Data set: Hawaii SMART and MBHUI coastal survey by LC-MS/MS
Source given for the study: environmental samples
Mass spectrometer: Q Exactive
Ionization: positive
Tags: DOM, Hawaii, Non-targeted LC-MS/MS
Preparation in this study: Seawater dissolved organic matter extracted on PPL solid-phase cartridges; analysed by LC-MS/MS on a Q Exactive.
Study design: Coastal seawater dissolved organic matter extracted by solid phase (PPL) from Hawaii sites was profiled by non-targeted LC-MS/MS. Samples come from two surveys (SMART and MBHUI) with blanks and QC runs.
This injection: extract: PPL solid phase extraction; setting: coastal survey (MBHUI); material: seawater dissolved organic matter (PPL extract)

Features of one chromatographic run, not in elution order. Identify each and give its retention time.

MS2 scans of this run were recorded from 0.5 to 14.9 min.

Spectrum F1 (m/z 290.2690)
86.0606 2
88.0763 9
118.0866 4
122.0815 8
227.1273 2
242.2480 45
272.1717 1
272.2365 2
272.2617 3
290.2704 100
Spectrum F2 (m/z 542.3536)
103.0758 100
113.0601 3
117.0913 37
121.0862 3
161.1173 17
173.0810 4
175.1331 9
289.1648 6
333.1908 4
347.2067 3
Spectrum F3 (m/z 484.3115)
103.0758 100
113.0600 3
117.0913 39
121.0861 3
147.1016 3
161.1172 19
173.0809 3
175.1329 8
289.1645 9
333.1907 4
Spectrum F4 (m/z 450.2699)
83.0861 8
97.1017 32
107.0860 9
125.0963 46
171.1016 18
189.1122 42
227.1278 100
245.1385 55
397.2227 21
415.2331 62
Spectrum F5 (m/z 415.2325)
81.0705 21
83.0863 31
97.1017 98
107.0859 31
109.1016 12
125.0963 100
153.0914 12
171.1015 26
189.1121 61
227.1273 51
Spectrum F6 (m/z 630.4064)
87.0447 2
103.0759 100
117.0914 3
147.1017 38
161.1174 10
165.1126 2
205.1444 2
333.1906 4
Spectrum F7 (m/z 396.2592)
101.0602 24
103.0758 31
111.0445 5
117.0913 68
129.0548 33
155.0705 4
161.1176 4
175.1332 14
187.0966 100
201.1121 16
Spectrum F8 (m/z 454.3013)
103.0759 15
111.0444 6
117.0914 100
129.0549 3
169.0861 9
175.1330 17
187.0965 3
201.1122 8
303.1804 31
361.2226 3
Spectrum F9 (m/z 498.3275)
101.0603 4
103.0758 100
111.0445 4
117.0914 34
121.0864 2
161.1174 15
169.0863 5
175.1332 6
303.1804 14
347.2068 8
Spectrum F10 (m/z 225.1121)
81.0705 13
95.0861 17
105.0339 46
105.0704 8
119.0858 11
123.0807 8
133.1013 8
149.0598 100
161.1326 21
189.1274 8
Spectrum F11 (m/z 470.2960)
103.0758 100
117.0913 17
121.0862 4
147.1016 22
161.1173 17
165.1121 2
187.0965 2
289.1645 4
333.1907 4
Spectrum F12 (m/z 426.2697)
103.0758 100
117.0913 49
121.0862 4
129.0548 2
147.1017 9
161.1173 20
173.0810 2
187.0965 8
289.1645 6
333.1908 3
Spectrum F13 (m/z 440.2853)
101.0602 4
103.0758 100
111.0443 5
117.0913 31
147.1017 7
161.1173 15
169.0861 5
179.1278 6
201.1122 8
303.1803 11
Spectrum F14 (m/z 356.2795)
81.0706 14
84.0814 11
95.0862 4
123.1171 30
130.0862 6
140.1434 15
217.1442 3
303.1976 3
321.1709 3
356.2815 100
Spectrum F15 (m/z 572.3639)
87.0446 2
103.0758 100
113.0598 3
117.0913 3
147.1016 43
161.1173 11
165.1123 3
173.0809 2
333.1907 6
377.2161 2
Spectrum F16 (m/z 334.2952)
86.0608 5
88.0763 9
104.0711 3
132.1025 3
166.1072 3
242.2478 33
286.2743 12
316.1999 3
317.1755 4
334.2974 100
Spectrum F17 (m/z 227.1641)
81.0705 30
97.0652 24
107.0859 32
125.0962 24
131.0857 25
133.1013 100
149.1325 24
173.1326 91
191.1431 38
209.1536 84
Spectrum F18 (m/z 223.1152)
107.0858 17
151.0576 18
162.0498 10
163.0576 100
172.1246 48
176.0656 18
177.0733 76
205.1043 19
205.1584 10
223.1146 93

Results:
F1 (290.2690): C16H36NO3+; most likely C16H35NO3 as [M+H]+. No structure assigned. Likely class: Organonitrogen compounds. Elutes at 8.76 min.
Candidates for C16H35NO3 [M+H]+, with the chance of each: N,N-bis(2-hydroxyethyl)dodecan-1-amine oxide, CCCCCCCCCCCC[N+]([O-])(CCO)CCO (46%); not listed (54%)
Fragment ions: 88.0763 = C4H10NO+; 118.0866 = C5H12NO2+; 122.0815 = C4H12NO3+; 242.2480 = C15H32NO+ (loss of CH4O2); 290.2704 = C16H36NO3+ (precursor)
F2 (542.3536): C25H52NO11+; most likely C25H48O11 as [M+NH4]+. No structure assigned. Elutes at 8.98 min.
Fragment ions: 103.0758 = C5H11O2+; 117.0913 = C6H13O2+; 161.1173 = C8H17O3+; 175.1331 = C9H19O3+; 289.1648 = C14H25O6+
F3 (484.3115): C22H46NO10+; most likely C22H42O10 as [M+NH4]+. No structure assigned. Elutes at 8.41 min.
Fragment ions: 103.0758 = C5H11O2+; 117.0913 = C6H13O2+; 161.1172 = C8H17O3+; 175.1329 = C9H19O3+
F4 (450.2699): Best ion formula, uncertain: C21H40NO9+. Elutes at 7.92 min.
Fragment ions: 83.0861 = C6H11+; 97.1017 = C7H13+; 107.0860 = C8H11+; 125.0963 = C8H13O+; 171.1016 = C9H15O3+; 189.1122 = C9H17O4+; 227.1278 = C12H19O4+; 245.1385 = C12H21O5+; 397.2227 = C21H33O7+ (loss of 2 H2O + NH3); 415.2331 = C21H35O8+ (loss of H2O + NH3)
F5 (415.2325): Ion formula C21H35O8+; adduct and structure open. Elutes at 7.91 min.
Fragment ions: 81.0705 = C6H9+; 83.0863 = C6H11+; 97.1017 = C7H13+; 107.0859 = C8H11+; 109.1016 = C8H13+; 125.0963 = C8H13O+; 153.0914 = C9H13O2+; 171.1015 = C9H15O3+; 189.1121 = C9H17O4+
F6 (630.4064): C29H60NO13+; most likely C29H56O13 as [M+NH4]+. No structure assigned. Confidence 0.98. Elutes at 8.81 min.
Fragment ions: 103.0759 = C5H11O2+; 147.1017 = C7H15O3+; 161.1174 = C8H17O3+
F7 (396.2592): C18H38NO8+; most likely C18H34O8 as [M+NH4]+. No structure assigned. Confidence 0.95. Elutes at 8.38 min.
Fragment ions: 101.0602 = C5H9O2+; 103.0758 = C5H11O2+; 111.0445 = C6H7O2+; 117.0913 = C6H13O2+; 129.0548 = C6H9O3+; 161.1176 = C8H17O3+; 175.1332 = C9H19O3+; 187.0966 = C9H15O4+; 201.1121 = C10H17O4+
F8 (454.3013): C21H44NO9+; most likely C21H40O9 as [M+NH4]+. No structure assigned. Confidence 0.98. Elutes at 8.82 min.
Fragment ions: 103.0759 = C5H11O2+; 111.0444 = C6H7O2+; 117.0914 = C6H13O2+; 169.0861 = C9H13O3+; 175.1330 = C9H19O3+; 201.1122 = C10H17O4+
F9 (498.3275): C23H48NO10+; most likely C23H44O10 as [M+NH4]+. No structure assigned. Elutes at 8.82 min.
Fragment ions: 103.0758 = C5H11O2+; 117.0914 = C6H13O2+; 161.1174 = C8H17O3+; 169.0863 = C9H13O3+; 175.1332 = C9H19O3+
F10 (225.1121): Ion formula C12H17O4+; adduct and structure open. Likely class: Benzene and substituted derivatives. Confidence 1.00. Elutes at 7.88 min.
Fragment ions: 81.0705 = C6H9+; 95.0861 = C7H11+; 105.0339 = C7H5O+; 105.0704 = C8H9+; 119.0858 = C9H11+; 123.0807 = C8H11O+; 133.1013 = C10H13+ (loss of C2H4O4); 149.0598 = C9H9O2+ (loss of C3H8O2)
F11 (470.2960): C21H44NO10+; most likely C21H40O10 as [M+NH4]+. No structure assigned. Confidence 0.99. Elutes at 7.79 min.
Fragment ions: 103.0758 = C5H11O2+; 117.0913 = C6H13O2+; 147.1016 = C7H15O3+; 161.1173 = C8H17O3+
F12 (426.2697): C19H40NO9+; most likely C19H36O9 as [M+NH4]+. No structure assigned. Elutes at 7.78 min.
Fragment ions: 103.0758 = C5H11O2+; 117.0913 = C6H13O2+; 121.0862 = C5H13O3+; 147.1017 = C7H15O3+; 161.1173 = C8H17O3+; 187.0965 = C9H15O4+
F13 (440.2853): C20H42NO9+; most likely C20H38O9 as [M+NH4]+. No structure assigned. Confidence 0.98. Elutes at 8.15 min.
Fragment ions: 101.0602 = C5H9O2+; 103.0758 = C5H11O2+; 111.0443 = C6H7O2+; 117.0913 = C6H13O2+; 147.1017 = C7H15O3+; 161.1173 = C8H17O3+; 169.0861 = C9H13O3+; 179.1278 = C8H19O4+; 201.1122 = C10H17O4+
F14 (356.2795): C20H38NO4+; most likely C20H37NO4 as [M+H]+. No structure assigned. Confidence 0.92. Elutes at 7.80 min.
Fragment ions: 81.0706 = C6H9+; 84.0814 = C5H10N+; 95.0862 = C7H11+; 123.1171 = C9H15+; 130.0862 = C6H12NO2+; 140.1434 = C9H18N+; 217.1442 = C11H21O4+; 356.2815 = C20H38NO4+ (precursor)
F15 (572.3639): C26H54NO12+; most likely C26H50O12 as [M+NH4]+. No structure assigned. Confidence 0.99. Elutes at 8.24 min.
Candidates for C26H50O12 [M+NH4]+, with the chance of each: C#CCOCCOCCOCCOCCOCCOCCOCCOCCOCCOCCOCCOC (12%); not listed (88%)
Fragment ions: 103.0758 = C5H11O2+; 147.1016 = C7H15O3+; 161.1173 = C8H17O3+
F16 (334.2952): Ion formula C18H40NO4+; adduct and structure open. Likely class: Organonitrogen compounds. Confidence 0.98. Elutes at 8.87 min.
Fragment ions: 86.0608 = C4H8NO+; 88.0763 = C4H10NO+; 104.0711 = C4H10NO2+; 132.1025 = C6H14NO2+; 166.1072 = C6H16NO4+; 242.2478 = C15H32NO+ (loss of C3H8O3); 286.2743 = C17H36NO2+ (loss of CH4O2); 334.2974 = C18H40NO4+ (precursor)
F17 (227.1641): Ion formula C13H23O3+; adduct and structure open. Confidence 1.00. Elutes at 8.22 min.
Fragment ions: 81.0705 = C6H9+; 97.0652 = C6H9O+; 107.0859 = C8H11+; 125.0962 = C8H13O+; 131.0857 = C10H11+ (loss of C3H12O3); 133.1013 = C10H13+ (loss of C3H10O3); 149.1325 = C11H17+ (loss of C2H6O3); 173.1326 = C13H17+ (loss of 3 H2O); 191.1431 = C13H19O+ (loss of 2 H2O); 209.1536 = C13H21O2+ (loss of H2O)
F18 (223.1152): Ion formula C13H19OS+; adduct and structure open. Elutes at 8.14 min.
Fragment ions: 107.0858 = C8H11+; 151.0576 = C9H11S+ (loss of C4H8O); 162.0498 = C10H10S+•; 163.0576 = C10H11S+ (loss of C3H8O); 172.1246 = C13H16+•; 176.0656 = C11H12S+•; 177.0733 = C11H13S+ (loss of C2H6O); 205.1043 = C13H17S+ (loss of H2O); 223.1146 = C13H19OS+ (precursor)
